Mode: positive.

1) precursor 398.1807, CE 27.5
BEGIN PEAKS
93.0706 3.8
97.0289 2.4
99.0446 3.7
107.0494 2.7
108.0447 2.6
121.0650 100.0 <C8H9O+>
122.0603 7.1 <C7H8NO+>
126.0551 4.7 <C6H8NO2+>
148.0757 3.0
246.1122 5.0 <C14H16NO3+>
264.1230 2.7
282.1338 4.9 <C14H20NO5+>
362.1592 9.0 <C19H24NO6+ loss of 2 H2O>
380.1702 27.3 <C19H26NO7+ loss of H2O>
398.1808 29.1 <precursor>
END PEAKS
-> Ion formula C19H28NO8+; adduct and structure open. (p = 0.96).

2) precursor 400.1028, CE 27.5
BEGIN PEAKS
149.0598 18.6 <C9H9O2+>
192.0655 100.0 <C10H10NO3+>
209.0446 40.9 <C10H9O5+>
END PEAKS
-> Ion formula C20H18NO8+; adduct and structure open. (p = 0.99).

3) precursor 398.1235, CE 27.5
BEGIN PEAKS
57.0343 1.4 <C3H5O+>
61.0292 0.5
69.0342 0.7 <C4H5O+>
69.0706 0.7 <C5H9+>
73.0291 3.8 <C3H5O2+>
85.0290 5.0 <C4H5O2+>
89.0603 0.7 <C4H9O2+>
97.0290 4.3 <C5H5O2+>
115.0391 2.2 <C5H7O3+>
127.0391 2.1 <C6H7O3+>
137.0966 0.7 <C9H13O+>
145.0494 3.3 <C6H9O4+>
163.0603 2.2 <C6H11O5+>
183.1014 0.5
190.0863 0.8 <C11H12NO2+>
201.1121 1.4
209.0441 0.8 <C10H9O5+>
219.1212 0.6
253.0729 3.5 <C15H11NO3+•>
254.0819 0.6 <C15H12NO3+>
255.0889 1.4 <C15H13NO3+•>
259.0823 0.5
270.0756 0.5
281.0689 2.5 <C16H11NO4+•>
282.1124 1.7 <C17H16NO3+>
286.0724 2.5 <C15H12NO5+>
294.0778 0.5
295.1024 1.6
310.1068 1.8 <C18H16NO4+ loss of C3H4O3>
312.0854 0.7
336.1249 0.7
352.1172 0.7 <C20H18NO5+ loss of CH2O2>
354.1336 4.4 <C20H20NO5+ loss of CO2>
380.1131 13.0 <C21H18NO6+ loss of H2O>
398.1231 100.0 <precursor>
END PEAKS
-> C21H20NO7+; most likely C21H19NO7 as [M+H]+. No structure assigned. (p = 0.83).

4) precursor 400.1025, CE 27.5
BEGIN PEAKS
149.0597 14.3 <C9H9O2+>
192.0655 100.0 <C10H10NO3+>
209.0445 34.2 <C10H9O5+>
END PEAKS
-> Ion formula C20H18NO8+; adduct and structure open. Likely class: Isoquinolines and derivatives. (p = 0.99).

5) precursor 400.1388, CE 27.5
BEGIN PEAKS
176.0706 5.1 <C10H10NO2+>
324.0867 4.3 <C18H14NO5+ loss of C3H8O2>
338.0671 4.5 <C18H12NO6+ loss of C3H10O>
340.0823 4.8 <C18H14NO6+ loss of C3H8O>
340.1199 4.1
352.0822 3.3
353.0911 9.2
354.0970 100.0 <C19H16NO6+ loss of C2H6O>
355.1057 7.2
368.1127 37.4 <C20H18NO6+ loss of CH4O>
369.1209 31.1 <C20H19NO6+•>
370.1306 3.9
400.1397 91.0 <precursor>
END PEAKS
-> Level 4: C21H21NO7 | [M+H]+.

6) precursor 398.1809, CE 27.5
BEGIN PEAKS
85.0292 2.1
93.0705 3.5
97.0292 3.8
99.0445 5.9 <C5H7O2+>
107.0498 2.9
108.0447 3.2
121.0650 100.0 <C8H9O+>
122.0605 5.8 <C7H8NO+>
126.0553 4.3 <C6H8NO2+>
144.0657 3.3
148.0754 2.6
150.0914 2.6
162.0765 2.2
246.1125 4.2 <C14H16NO3+>
264.1221 2.1
282.1322 3.7
362.1593 6.4 <C19H24NO6+ loss of 2 H2O>
380.1706 28.0 <C19H26NO7+ loss of H2O>
398.1813 30.9 <precursor>
END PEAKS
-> Ion formula C19H28NO8+; adduct and structure open. (p = 0.96).

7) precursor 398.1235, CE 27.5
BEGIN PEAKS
57.0343 1.4 <C3H5O+>
61.0292 0.5
69.0342 0.7 <C4H5O+>
69.0706 0.7 <C5H9+>
73.0291 3.8 <C3H5O2+>
85.0290 5.0 <C4H5O2+>
89.0603 0.7 <C4H9O2+>
97.0290 4.3 <C5H5O2+>
115.0391 2.2 <C5H7O3+>
127.0391 2.1 <C6H7O3+>
137.0966 0.7 <C9H13O+>
145.0494 3.3 <C6H9O4+>
163.0603 2.2 <C6H11O5+>
183.1014 0.5
190.0863 0.8 <C11H12NO2+>
201.1121 1.4
209.0441 0.8 <C10H9O5+>
219.1212 0.6
253.0729 3.5 <C15H11NO3+•>
254.0819 0.6 <C15H12NO3+>
255.0889 1.4 <C15H13NO3+•>
259.0823 0.5
270.0756 0.5
281.0689 2.5 <C16H11NO4+•>
282.1124 1.7 <C17H16NO3+>
286.0724 2.5 <C15H12NO5+>
294.0778 0.5
295.1024 1.6
310.1068 1.8 <C18H16NO4+ loss of C3H4O3>
312.0854 0.7
336.1249 0.7
352.1172 0.7 <C20H18NO5+ loss of CH2O2>
354.1336 4.4 <C20H20NO5+ loss of CO2>
380.1131 13.0 <C21H18NO6+ loss of H2O>
398.1231 100.0 <precursor>
END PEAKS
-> C21H20NO7+; most likely C21H19NO7 as [M+H]+. No structure assigned. (p = 0.83).

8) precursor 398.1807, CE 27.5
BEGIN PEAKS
93.0705 3.1
96.0447 3.7
99.0444 12.5 <C5H7O2+>
121.0650 100.0 <C8H9O+>
126.0549 2.6
140.0710 2.9
144.0655 2.9
150.0913 6.2 <C9H12NO+>
162.0548 3.8
264.1233 3.2
282.1328 3.9
300.0865 8.2 <C16H14NO5+ loss of C3H14O3>
380.1703 42.2 <C19H26NO7+ loss of H2O>
398.1805 21.8 <precursor>
END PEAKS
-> Ion formula C19H28NO8+; adduct and structure open. (p = 0.96).

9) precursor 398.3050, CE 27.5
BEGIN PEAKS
67.0551 7.0 <C5H7+>
81.0706 8.0 <C6H9+>
93.0704 7.8 <C7H9+>
95.0860 8.2 <C7H11+>
107.0859 3.6
109.1015 3.4
121.0651 100.0 <C8H9O+>
138.0915 19.2 <C8H12NO+>
398.3062 20.8 <precursor>
END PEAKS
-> C26H40NO2+; most likely C26H39NO2 as [M+H]+. No structure assigned. (p = 0.96).

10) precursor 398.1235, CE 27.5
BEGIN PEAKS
81.0708 1.9
174.0554 8.2 <C10H8NO2+>
192.0658 15.7 <C10H10NO3+>
207.0299 12.0 <C10H7O5+>
207.0651 41.3 <C11H11O4+>
322.0697 3.3
336.0506 2.0
338.0669 5.7 <C18H12NO6+ loss of C3H8O>
338.1030 2.8
351.0743 5.8
352.0815 88.6 <C19H14NO6+ loss of C2H6O>
353.0895 10.1 <C19H15NO6+•>
366.0975 46.3 <C20H16NO6+ loss of CH4O>
367.1046 39.2 <C20H17NO6+•>
368.1140 2.5
398.1236 100.0 <precursor>
END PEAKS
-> Ion formula C21H20NO7+; adduct and structure open. (p = 0.99).

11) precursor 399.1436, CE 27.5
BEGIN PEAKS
117.0340 6.9 <C8H5O+>
121.0644 3.6 <C8H9O+>
131.0495 3.8 <C9H7O+>
145.0285 11.5 <C9H5O2+>
148.0523 7.6 <C9H8O2+•>
151.0754 11.5 <C9H11O2+>
162.0314 11.9 <C9H6O3+•>
163.0395 4.1 <C9H7O3+>
166.0629 11.4 <C9H10O3+•>
177.0545 31.0 <C10H9O3+>
178.0625 23.5 <C10H10O3+•>
179.0705 28.4 <C10H11O3+>
181.0859 55.0 <C10H13O3+>
190.0266 8.8 <C10H6O4+•>
190.0629 9.8 <C11H10O3+•>
191.0706 4.2 <C11H11O3+>
194.0936 18.1 <C11H14O3+•>
205.0496 74.4 <C11H9O4+>
205.0865 10.1 <C12H13O3+>
209.0806 22.4 <C11H13O4+>
307.0977 13.2 <C19H15O4+ loss of C3H8O3>
321.0753 4.0 <C19H13O5+ loss of C3H10O2>
322.1208 8.7 <C20H18O4+•>
323.0912 4.2 <C19H15O5+ loss of C3H8O2>
325.1056 4.0
334.1104 20.7
335.0915 11.3 <C20H15O5+ loss of C2H8O2>
337.1070 14.5 <C20H17O5+ loss of C2H6O2>
349.1088 3.9 <C21H17O5+ loss of CH6O2>
351.0865 7.8 <C20H15O6+ loss of C2H8O>
353.1019 33.7 <C20H17O6+ loss of C2H6O>
353.1401 4.5 <C21H21O5+ loss of CH2O2>
368.1256 42.6 <C21H20O6+•>
381.1314 22.7
384.1176 3.9
399.1435 100.0 <precursor>
END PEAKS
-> Ion formula C22H23O7+; adduct and structure open. (p = 1.00).

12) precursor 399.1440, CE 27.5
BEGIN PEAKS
129.0701 16.2 <C10H9+>
143.0495 6.1 <C10H7O+>
157.0652 7.3 <C11H9O+>
167.0703 100.0 <C9H11O3+>
191.0704 6.5 <C11H11O3+>
203.0698 17.1 <C12H11O3+>
207.0804 5.5 <C15H11O+>
219.0801 7.3 <C16H11O+>
235.0752 21.1 <C16H11O2+>
236.0851 4.9
245.0804 5.1 <C14H13O4+>
246.0677 6.7
247.0744 13.1
249.0923 5.5
260.0826 7.8
263.0710 13.6 <C17H11O3+>
264.0782 16.3 <C17H12O3+•>
277.0848 6.9
279.1011 5.6 <C18H15O3+>
293.0815 5.2 <C18H13O4+>
295.0960 7.4 <C18H15O4+>
306.0901 5.2
307.0959 12.6 <C19H15O4+ loss of C3H8O3>
323.0909 23.1 <C19H15O5+ loss of C3H8O2>
325.1071 7.5 <C19H17O5+ loss of C3H6O2>
334.1119 5.0
337.1066 6.0 <C20H17O5+ loss of C2H6O2>
339.1222 11.9 <C20H19O5+ loss of C2H4O2>
341.1018 5.0 <C19H17O6+ loss of C3H6O>
349.1094 7.3
355.1169 11.6 <C20H19O6+ loss of C2H4O>
357.1331 39.6 <C20H21O6+ loss of C2H2O>
367.1186 5.4 <C21H19O6+ loss of CH4O>
371.1486 20.0 <C21H23O6+ loss of CO>
381.1340 26.4 <C22H21O6+ loss of H2O>
399.1441 88.9 <precursor>
END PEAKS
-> Ion formula probably C22H23O7+. (p = 0.90).

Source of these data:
Organism listed for the study: Coptis chinensis
MS platform: Q Exactive
Study: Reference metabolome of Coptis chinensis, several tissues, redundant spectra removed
